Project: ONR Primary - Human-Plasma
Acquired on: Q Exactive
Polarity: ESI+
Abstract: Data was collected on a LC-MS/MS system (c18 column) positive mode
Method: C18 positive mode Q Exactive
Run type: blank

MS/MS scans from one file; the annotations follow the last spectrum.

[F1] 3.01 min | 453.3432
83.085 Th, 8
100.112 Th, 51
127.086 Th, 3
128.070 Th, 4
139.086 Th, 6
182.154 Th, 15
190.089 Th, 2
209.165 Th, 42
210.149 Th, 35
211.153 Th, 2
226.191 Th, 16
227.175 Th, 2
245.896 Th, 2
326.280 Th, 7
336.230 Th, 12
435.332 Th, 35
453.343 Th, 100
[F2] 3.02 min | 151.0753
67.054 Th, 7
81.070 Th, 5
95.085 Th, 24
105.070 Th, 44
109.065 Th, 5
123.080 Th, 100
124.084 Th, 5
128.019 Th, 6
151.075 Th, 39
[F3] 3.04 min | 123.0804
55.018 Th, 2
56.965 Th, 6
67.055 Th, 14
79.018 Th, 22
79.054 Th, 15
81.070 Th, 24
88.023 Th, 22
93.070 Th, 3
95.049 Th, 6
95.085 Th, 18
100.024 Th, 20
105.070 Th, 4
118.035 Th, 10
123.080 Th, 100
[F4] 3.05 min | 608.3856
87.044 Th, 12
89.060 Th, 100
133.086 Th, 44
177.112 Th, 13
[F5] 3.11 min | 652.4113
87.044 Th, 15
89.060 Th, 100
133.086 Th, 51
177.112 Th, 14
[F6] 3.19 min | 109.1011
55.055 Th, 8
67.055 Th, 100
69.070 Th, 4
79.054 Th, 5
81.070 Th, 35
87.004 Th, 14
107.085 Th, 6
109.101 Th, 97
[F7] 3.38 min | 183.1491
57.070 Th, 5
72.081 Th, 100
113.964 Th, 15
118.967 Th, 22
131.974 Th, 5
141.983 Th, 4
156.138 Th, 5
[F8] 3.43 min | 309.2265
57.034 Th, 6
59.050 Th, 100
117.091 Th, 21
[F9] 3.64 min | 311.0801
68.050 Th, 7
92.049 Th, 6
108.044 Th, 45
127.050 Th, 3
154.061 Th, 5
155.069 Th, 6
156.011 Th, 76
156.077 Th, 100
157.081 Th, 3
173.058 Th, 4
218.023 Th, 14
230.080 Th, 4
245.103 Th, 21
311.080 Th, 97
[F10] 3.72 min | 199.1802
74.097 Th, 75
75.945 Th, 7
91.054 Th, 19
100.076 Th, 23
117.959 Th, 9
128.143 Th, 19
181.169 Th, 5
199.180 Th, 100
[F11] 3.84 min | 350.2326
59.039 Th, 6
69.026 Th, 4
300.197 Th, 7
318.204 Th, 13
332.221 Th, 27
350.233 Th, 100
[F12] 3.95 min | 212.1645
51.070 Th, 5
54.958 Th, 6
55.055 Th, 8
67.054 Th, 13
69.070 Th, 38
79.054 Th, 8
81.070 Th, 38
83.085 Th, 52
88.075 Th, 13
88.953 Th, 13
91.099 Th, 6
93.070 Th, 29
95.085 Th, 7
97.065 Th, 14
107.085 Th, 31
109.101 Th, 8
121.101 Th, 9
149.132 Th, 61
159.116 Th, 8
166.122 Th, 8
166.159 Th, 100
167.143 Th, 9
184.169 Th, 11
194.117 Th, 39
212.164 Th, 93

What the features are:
F1 (453.3432): Composition C24H45N4O4+; not identified further. Class: Lactams.
Peaks: m/z 83.085 C6H11+; m/z 100.112 C6H14N+; m/z 127.086 C6H11N2O+; m/z 128.070 C6H10NO2+; m/z 139.086 C7H11N2O+; m/z 182.154 C11H20NO+; m/z 209.165 C12H21N2O+; m/z 210.149 C12H20NO2+; m/z 226.191 C12H24N3O+; m/z 227.175 C12H23N2O2+; m/z 326.280 C18H36N3O2+; m/z 435.332 C24H43N4O3+ (H2O lost); m/z 453.343 C24H45N4O4+ precursor
F2 (151.0753): Composition C9H11O2+; not identified further.
Peaks: m/z 67.054 C5H7+ (C4H4O2 lost); m/z 81.070 C6H9+ (C3H2O2 lost); m/z 95.085 C7H11+ (C2O2 lost); m/z 105.070 C8H9+ (CH2O2 lost); m/z 109.065 C7H9O+ (C2H2O lost); m/z 123.080 C8H11O+ (CO lost); m/z 151.075 C9H11O2+ precursor
F3 (123.0804): Likely formula C8H10O ([M+H]+, ion C8H11O+).
Structure candidates for C8H10O [M+H]+, most likely first: 4-Ethylphenol, CCc1ccc(O)cc1, p=7%; 1-Phenylethanol, CC(O)c1ccccc1, p=5%; 2-Methylbenzyl alcohol, Cc1ccccc1CO, p=4%; 2,6-Xylenol, Cc1cccc(C)c1O, p=3%; none of these, p=81%
Peaks: m/z 55.018 C3H3O+ (C5H8 lost); m/z 67.055 C5H7+ (C3H4O lost); m/z 79.018 C5H3O+ (C3H8 lost); m/z 79.054 C6H7+ (C2H4O lost); m/z 81.070 C6H9+ (C2H2O lost); m/z 93.070 C7H9+ (CH2O lost); m/z 95.049 C6H7O+ (C2H4 lost); m/z 95.085 C7H11+ (CO lost); m/z 105.070 C8H9+ (H2O lost); m/z 123.080 C8H11O+ precursor
F4 (608.3856): C26H54O14, seen as [M+NH4]+; assigned to HO-PEG13-OH, OCCOCCOCCOCCOCCOCCOCCOCCOCCOCCOCCOCCOCCO. Class: Organooxygen compounds.
Structure candidates for C26H54O14 [M+NH4]+, most likely first: HO-PEG13-OH, OCCOCCOCCOCCOCCOCCOCCOCCOCCOCCOCCOCCOCCO, p=97%; none of these, p=3%
Peaks: m/z 87.044 C4H7O2+; m/z 89.060 C4H9O2+ (*CCOCCO); m/z 133.086 C6H13O3+ (*CCOCCOCCO); m/z 177.112 C8H17O4+ (*CCOCCOCCOCCO)
F5 (652.4113): Level 3: C28H58O15 | [M+NH4]+ | HO-PEG14-OH or isomer | C(COCCO)OCCOCCOCCOCCOCCOCCOCCOCCOCCOCCOCCOCCO.
Peaks: m/z 87.044 C4H7O2+; m/z 89.060 C4H9O2+; m/z 133.086 C6H13O3+; m/z 177.112 C8H17O4+
F6 (109.1011): Composition C8H13+; not identified further.
Peaks: m/z 55.055 C4H7+ (C4H6 lost); m/z 67.055 C5H7+ (C3H6 lost); m/z 69.070 C5H9+ (C3H4 lost); m/z 79.054 C6H7+ (C2H6 lost); m/z 81.070 C6H9+ (C2H4 lost); m/z 109.101 C8H13+ precursor
F7 (183.1491): Composition C10H19N2O+; not identified further.
Peaks: m/z 57.070 C4H9+; m/z 72.081 C4H10N+; m/z 156.138 C9H18NO+ (HCN lost)
F8 (309.2265): Likely formula C15H32O6 ([M+H]+, ion C15H33O6+). Class: Organooxygen compounds.
Structure candidates for C15H32O6 [M+H]+, most likely first: PPG (5), CC(O)COC(C)COC(C)COC(C)COC(C)CO, p=28%; CC(O)COCC(C)OC(C)COCC(C)OC(C)CO, p=8%; CC(O)COC(C)COCC(C)OCC(C)OCC(C)O, p=4%; OCCCOCCCOCCCOCCCOCCCO, p=3%; none of these, p=57%
Peaks: m/z 57.034 C3H5O+; m/z 59.050 C3H7O+; m/z 117.091 C6H13O2+
F9 (311.0801): Putatively Sulfadimethoxine (C12H14N4O4S, [M+H]+): COc1cc(NS(=O)(=O)c2ccc(N)cc2)nc(OC)n1 Could also be Sulfadoxine (COc1ncnc(NS(=O)(=O)c2ccc(N)cc2)c1OC). (Benzene and substituted derivatives).
Peaks: m/z 92.049 C6H6N+; m/z 108.044 C6H6NO+; m/z 127.050 C5H7N2O2+; m/z 154.061 C6H8N3O2+; m/z 156.011 C6H6NO2S+; m/z 156.077 C6H10N3O2+; m/z 218.023 C6H8N3O4S+ (C6H7N lost); m/z 245.103 C12H13N4O2+ (H2O2S lost); m/z 311.080 C12H15N4O4S+ precursor
F10 (199.1802): Likely formula C11H22N2O ([M+H]+, ion C11H23N2O+). Class: Organic carbonic acids and derivatives. (p = 0.89).
Structure candidates for C11H22N2O [M+H]+, most likely first: 3-cyclohexyl-1,1-diethylurea, CCN(CC)C(=O)NC1CCCCC1, p=20%; none of these, p=80%
Peaks: m/z 74.097 C4H12N+; m/z 91.054 C7H7+; m/z 100.076 C5H10NO+ (C6H13N lost); m/z 128.143 C8H18N+ (C3H5NO lost); m/z 181.169 C11H21N2+ (H2O lost); m/z 199.180 C11H23N2O+ precursor
F11 (350.2326): Composition C20H32NO4+; not identified further. (p = 0.98).
Structure candidates for C20H31NO4 [M+H]+, most likely first: COC1(C)C=CC2(CO)C3CC4OCOC4CC3CN3CCCC1C32, p=8%; COC(=CC=C1CC2C3CC(O)C(=O)CC3(CCN2C)C1)C(C)CO, p=3%; COC1=Cc2c(OC)cc(O)nc2C(O)CCCCCCCCCC1 (in silico), p=3%; none of these, p=86%
Peaks: m/z 300.197 C19H26NO2+ (CH6O2 lost); m/z 332.221 C20H30NO3+ (H2O lost); m/z 350.233 C20H32NO4+ precursor
F12 (212.1645): Composition C12H22NO2+; not identified further.
Peaks: m/z 55.055 C4H7+; m/z 67.054 C5H7+; m/z 69.070 C5H9+; m/z 79.054 C6H7+; m/z 81.070 C6H9+; m/z 83.085 C6H11+; m/z 88.075 C4H10NO+; m/z 93.070 C7H9+; m/z 95.085 C7H11+; m/z 97.065 C6H9O+; m/z 107.085 C8H11+; m/z 109.101 C8H13+; m/z 121.101 C9H13+ (C3H9NO2 lost); m/z 149.132 C11H17+ (CH5NO2 lost); m/z 159.116 C12H15+ (2 H2O + NH3 lost); m/z 166.122 C10H16NO+ (C2H6O lost); m/z 166.159 C11H20N+ (CH2O2 lost); m/z 167.143 C11H19O+ (CH3NO lost); m/z 184.169 C11H22NO+ (CO lost); m/z 212.164 C12H22NO2+ precursor
